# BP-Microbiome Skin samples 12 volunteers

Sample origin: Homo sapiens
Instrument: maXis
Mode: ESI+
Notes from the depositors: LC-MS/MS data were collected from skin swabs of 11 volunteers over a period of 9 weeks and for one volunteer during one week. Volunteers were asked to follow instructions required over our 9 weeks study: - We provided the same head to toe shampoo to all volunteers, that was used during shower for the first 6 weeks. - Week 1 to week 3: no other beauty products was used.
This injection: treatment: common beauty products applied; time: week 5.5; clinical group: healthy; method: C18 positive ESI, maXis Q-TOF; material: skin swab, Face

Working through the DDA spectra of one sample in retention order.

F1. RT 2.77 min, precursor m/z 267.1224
VERY STRONG [> 50 %]: [249.1122 [C14H17O4+ (H2O lost)]]
MEDIUM [5–20 %]: [101.0548, 111.1196, 126.0559, 129.0717, 131.0891, 139.0731, 157.0704, 159.0766, 161.1012, 164.0337, 171.0789 [C12H11O+ (C2H8O4 lost)], 175.0743 [C11H11O2+ (C3H8O3 lost)], 187.0768 [C12H11O2+ (C2H8O3 lost)], 189.0912 [C12H13O2+ (C2H6O3 lost)], 189.1246, 190.0951, 203.0736, 204.0775, 214.1299, 216.7736, 217.0898, 219.1024 [C13H15O3+ (CH4O2 lost)], 221.1186 [C13H17O3+ (CH2O2 lost)], 231.1052, 231.1590, 234.0909, 250.1156]
Which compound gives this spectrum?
Composition C14H19O5+; not identified further. (p = 0.95)

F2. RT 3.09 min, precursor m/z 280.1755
VERY STRONG [> 50 %]: [227.1286 [C12H19O4+ (2 H2O + NH3 lost)], 245.1380 [C12H21O5+ (H2O + NH3 lost)]]
STRONG [20–50 %]: [125.0963 [C8H13O+], 189.1118 [C9H17O4+ (C3H9NO2 lost)], 228.1322, 246.1413]
MEDIUM [5–20 %]: [97.0992, 107.0857 [C8H11+], 135.0793 [C9H11O+], 143.1073 [C8H15O2+], 171.1006 [C9H15O3+], 227.0567, 245.1893, 263.1476 [C12H23O6+ (NH3 lost)], 264.1517]
WEAK [≤ 5 %]: [91.0547 [C7H7+], 96.9527, 101.0608, 109.1046, 126.1117, 156.0099, 189.0172, 213.2233, 220.9320, 226.8841, 229.1328, 245.0752, 245.9474]
What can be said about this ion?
Ion C12H26NO6+, likely [M+NH4]+ of C12H22O6; structure open. (p = 0.95)

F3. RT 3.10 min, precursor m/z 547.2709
VERY STRONG [> 50 %]: [285.1317]
STRONG [20–50 %]: [286.1358]
MEDIUM [5–20 %]: [122.1254, 137.0969 [C9H13O+], 167.0750, 180.0736, 197.1099, 200.1273, 206.9221, 209.1069, 249.0968 [C10H17O7+], 283.1366 [C11H23O8+], 285.0801 [C9H17O10+], 287.1416, 296.6817, 330.1095, 337.1501 [C14H25O9+], 345.1581, 358.1454, 391.0612, 436.9322, 451.1788, 503.0538, 524.2644, 526.9878, 527.4983, 532.2969, 533.5589]
Annotation?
Ion C24H44NaO12+, likely [2M+Na]+ of C12H22O6; structure open. This ion alone may not settle the call. (p = 0.93)

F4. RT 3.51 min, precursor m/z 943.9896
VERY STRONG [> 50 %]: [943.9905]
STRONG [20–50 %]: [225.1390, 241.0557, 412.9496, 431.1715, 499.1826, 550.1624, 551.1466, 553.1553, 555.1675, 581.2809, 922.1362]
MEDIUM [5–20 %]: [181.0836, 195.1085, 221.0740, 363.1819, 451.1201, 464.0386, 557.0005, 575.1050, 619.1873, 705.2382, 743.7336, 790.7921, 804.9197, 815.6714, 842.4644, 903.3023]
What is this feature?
Unassigned.

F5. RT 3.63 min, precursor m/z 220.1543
VERY STRONG [> 50 %]: [203.1258 [C10H19O4+ (NH3 lost)]]
STRONG [20–50 %]: [139.1155, 149.1011, 185.1157 [C10H17O3+ (H2O + NH3 lost)]]
MEDIUM [5–20 %]: [82.9474, 190.0902, 210.0856]
What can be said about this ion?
Composition C10H22NO4+; not identified further. (p = 1.00)

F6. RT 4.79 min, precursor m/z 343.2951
VERY STRONG [> 50 %]: [240.2327 [C15H30NO+]]
STRONG [20–50 %]: [241.2349]
MEDIUM [5–20 %]: [242.2407, 343.2961 [C19H39N2O3+ precursor]]
WEAK [≤ 5 %]: [183.1723]
What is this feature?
Composition C19H39N2O3+; not identified further. Likely class: Carboxylic acids and derivatives. (p = 1.00)

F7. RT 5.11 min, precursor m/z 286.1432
VERY STRONG [> 50 %]: [201.0545 [C12H9O3+ (C5H11N lost)], 286.1423 [C17H20NO3+ precursor]]
STRONG [20–50 %]: [173.0581 [C11H9O2+]]
MEDIUM [5–20 %]: [93.0697 [C7H9+], 109.0984, 115.0579, 121.1016 [C9H13+], 135.0447 [C8H7O2+], 155.1099, 159.0438 [C10H7O2+], 202.0620, 245.9037, 252.2032, 264.9666, 269.1737, 269.1998, 269.2422, 274.9874]
WEAK [≤ 5 %]: [141.8674]
What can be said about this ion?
Composition C17H20NO3+; not identified further. Likely class: Benzodioxoles. (p = 0.99)

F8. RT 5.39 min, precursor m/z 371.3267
VERY STRONG [> 50 %]: [268.2639 [C17H34NO+]]
MEDIUM [5–20 %]: [269.2657, 371.3265 [C21H43N2O3+ precursor]]
Annotation?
Composition C21H43N2O3+; not identified further. (p = 0.99)

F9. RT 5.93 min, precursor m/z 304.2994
VERY STRONG [> 50 %]: [304.2997 [C21H38N+ precursor]]
MEDIUM [5–20 %]: [91.0550 [C7H7+], 212.2373 [C14H30N+ (C7H8 lost)]]
WEAK [≤ 5 %]: [84.8905, 89.0184, 92.0580, 113.0602, 135.1164 [C10H15+], 199.1752, 210.7747, 212.2724, 213.2447, 223.0083, 238.0791, 243.1806, 261.7215, 282.0641, 283.0331, 295.1942, 302.0786, 302.1546]
Which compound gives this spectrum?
Composition C21H38N+; not identified further. Likely class: Benzene and substituted derivatives. (p = 0.99)

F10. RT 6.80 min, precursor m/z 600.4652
VERY STRONG [> 50 %]: [600.4670 [C30H66NO10+ precursor]]
STRONG [20–50 %]: [133.0861 [C6H13O3+], 177.1133 [C8H17O4+], 583.4436 [C30H63O10+ (NH3 lost)]]
MEDIUM [5–20 %]: [89.0598 [C4H9O2+], 113.1341, 117.0884, 131.0688 [C6H11O3+], 177.1488 [C9H21O3+], 257.2487 [C16H33O2+], 301.2741 [C18H37O3+], 353.2261, 584.4399 [C29H62NO10+ (CH4 lost)]]
WEAK [≤ 5 %]: [107.0690 [C4H11O3+], 125.0937, 127.1476 [C9H19+], 135.1003 [C6H15O3+], 171.0817 [C12H11O+], 173.1629, 213.2207 [C14H29O+], 221.1412, 258.2520, 283.1905 [C16H27O4+], 283.2757, 313.2047, 330.2075, 333.2452, 416.2792]
Which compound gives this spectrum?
Composition C30H66NO10+; not identified further. Likely class: Organooxygen compounds. (p = 1.00)

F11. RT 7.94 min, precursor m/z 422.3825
VERY STRONG [> 50 %]: [405.3569 [C23H49O5+ (NH3 lost)]]
STRONG [20–50 %]: [133.0847, 195.1217 [C8H19O5+]]
MEDIUM [5–20 %]: [89.0594, 113.1342, 151.0951 [C6H15O4+], 177.1127, 195.1585, 196.1233, 211.2455, 405.4236, 406.3609]
WEAK [≤ 5 %]: [80.1097, 99.1139, 115.1156, 128.1515, 155.1769, 184.8859, 211.2686, 214.1040, 261.2490, 321.8869, 338.1878, 338.3743, 343.7969, 382.7290, 405.4142, 407.3789]
What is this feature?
Ion C23H52NO5+, likely [M+NH4]+ of C23H48O5; structure open. Likely class: Organooxygen compounds. (p = 0.93).
Ranked candidates for C23H48O5 [M+NH4]+: 2-[2-[2-(2-pentadecoxyethoxy)ethoxy]ethoxy]ethanol, CCCCCCCCCCCCCCCOCCOCCOCCOCCO, p=0.46; CC(C)CCCC(C)CCCC(C)CCOCCOCCOCCOCCO, p=0.03; other, p=0.51
